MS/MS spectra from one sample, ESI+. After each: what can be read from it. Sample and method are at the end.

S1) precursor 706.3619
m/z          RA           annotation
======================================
166.0889     55           C9H11FN2+•
181.0992     15           C6H14FN2O3+
182.0935     14
183.1485     38           C10H19N2O+
200.1032     30
201.1119     27           C10H17O4+
211.1473     26           C16H19+
226.1204     34           C7H17FN3O4+
229.1002     100          C18H13+
242.1491     19           C11H20N3O3+
314.1884     20
324.1793     21           C17H26NO5+
339.2034     49           C18H29NO5+•
340.2073     21
342.1840     75
343.1832     19
347.1646     72
348.1626     14
359.2103     36
365.1813     17
410.2387     26
470.2383     58
472.2445     16
513.2685     17           C36H34FN2+ loss of C7H15NO5
541.2827     16
558.2919     16
575.3196     22
706.3594     14           C43H49FN3O5+ (precursor)
Result: Ion C43H49FN3O5+; neutral C43H48FN3O5, RDBE 21; structure open. RT = 4.0 min

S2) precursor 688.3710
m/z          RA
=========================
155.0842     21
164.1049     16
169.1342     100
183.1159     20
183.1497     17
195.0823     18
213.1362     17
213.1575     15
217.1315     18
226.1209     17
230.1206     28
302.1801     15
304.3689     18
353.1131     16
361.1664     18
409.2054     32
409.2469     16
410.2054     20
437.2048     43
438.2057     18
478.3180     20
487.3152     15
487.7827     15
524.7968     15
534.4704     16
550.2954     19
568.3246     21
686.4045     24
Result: Unassigned. RT = 4.4 min

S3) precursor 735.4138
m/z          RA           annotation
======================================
183.1540     12           C12H20F+
185.1754     20           C9H21N4+
192.1053     9
212.0977     9
213.1202     39
213.1608     54           C11H21N2O2+
214.1553     9            C10H20N3O2+
217.1340     76
218.1361     16
231.1714     16
233.1279     17
245.1280     100
246.1323     28
261.1256     24
263.1389     17
325.1847     11
359.7213     9
360.1892     56
360.2381     13
376.2602     9
388.1858     10           C21H22N7O+
395.2184     10
408.1879     27           C27H23FN3+
410.2083     10
441.3083     9
500.2673     14
523.2584     9
525.2516     17
Result: Best formula C42H51FN8O3 as [M+H]+; not identified further. RT = 4.5 min

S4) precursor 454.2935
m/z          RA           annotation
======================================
148.9637     7            C3H2O5P+
155.0106     8            C3H8O5P+
162.1631     7
165.9734     6
170.0358     8
183.1018     8            C10H15O3+
187.1227     8
189.0212     7
216.0548     7
217.0149     7
222.2361     7
224.0132     6
246.8688     11
257.2455     6            C16H33O2+ loss of C5H12NO5P
268.8395     8
272.8771     7
275.1332     6
275.9412     8
282.1288     6
282.2775     20           C18H36NO+ loss of C3H9O6P
296.9693     7
313.2744     100          C19H37O3+ loss of C2H8NO4P
314.2749     27
323.0660     7
325.1385     9            C13H26O7P+ loss of C8H19N
354.0784     7
420.9464     7
447.0998     7
Result: Lipid: LPE 16:0 (C21H44NO7P, [M+H]+). Branching and the place of the chain on the backbone are not determined. RT = 8.1 min

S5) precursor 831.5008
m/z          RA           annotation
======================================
189.0161     2
301.1400     18           C16H22NaO4+
302.1428     5
427.2460     100
428.2494     26
429.2564     4
Result: The ion is C48H72NaO10+. Class: Benzene and substituted derivatives. RT = 10.2 min

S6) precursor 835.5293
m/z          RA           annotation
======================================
301.1489     2
315.1137     5
427.2447     100
428.2467     47
429.2613     35
429.3329     5            C26H46NaO3+
430.2617     8
Result: The ion is C48H76NaO10+. Class: Steroids and steroid derivatives. RT = 10.4 min.
Candidates for C24H38O5 [2M+Na]+, with the chance of each: 0.30 7-Ketodeoxycholic acid, CC(CCC(=O)O)C1CCC2C3C(=O)CC4CC(O)CCC4(C)C3CC(O)C12C; 0.06 3alpha,6beta,7beta-Trihydroxy-5beta-chol-22-en-24-oic Acid, CC(C=CC(=O)O)C1CCC2C3C(O)C(O)C4CC(O)CCC4(C)C3CCC12C; 0.64 not listed

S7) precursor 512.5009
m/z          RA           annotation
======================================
228.2327     2
256.2633     100          C16H34NO+
257.2678     18
258.2683     2
274.2745     6            C16H36NO2+
283.2631     80           C18H35O2+
284.2665     17
311.2897     2
512.5053     48           C32H66NO3+ (precursor)
Result: The ion is C32H66NO3+. Class: Fatty Acyls. RT = 10.8 min

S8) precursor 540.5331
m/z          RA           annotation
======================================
256.2622     100          C16H34NO+
257.2664     20
272.2533     2
274.2771     10
283.2611     41           C18H35O2+
284.2957     51           C18H38NO+
285.2964     7
302.3142     3
311.2947     77           C20H39O2+
311.3693     3
312.2936     19
538.3407     10
540.5327     98           C34H70NO3+ (precursor)
Result: The ion is C34H70NO3+. RT = 11.2 min

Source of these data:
Species: Pseudomonas psychrophila
Study design: Pseudomonas psychrophila JB418 was grown on 10% cheese curd agar and extracted with acetonitrile for LC-MS/MS. Individual biological replicates, a pooled replicate, medium controls and solvent blanks were analysed.
Medium: 10% cheese curd agar
Extract: acetonitrile
Method: Bruker compact qTOF, 90% methanol
Strain: JB418
Project: 20200311 Pseudomonas psychrophila sp JB418 MS2
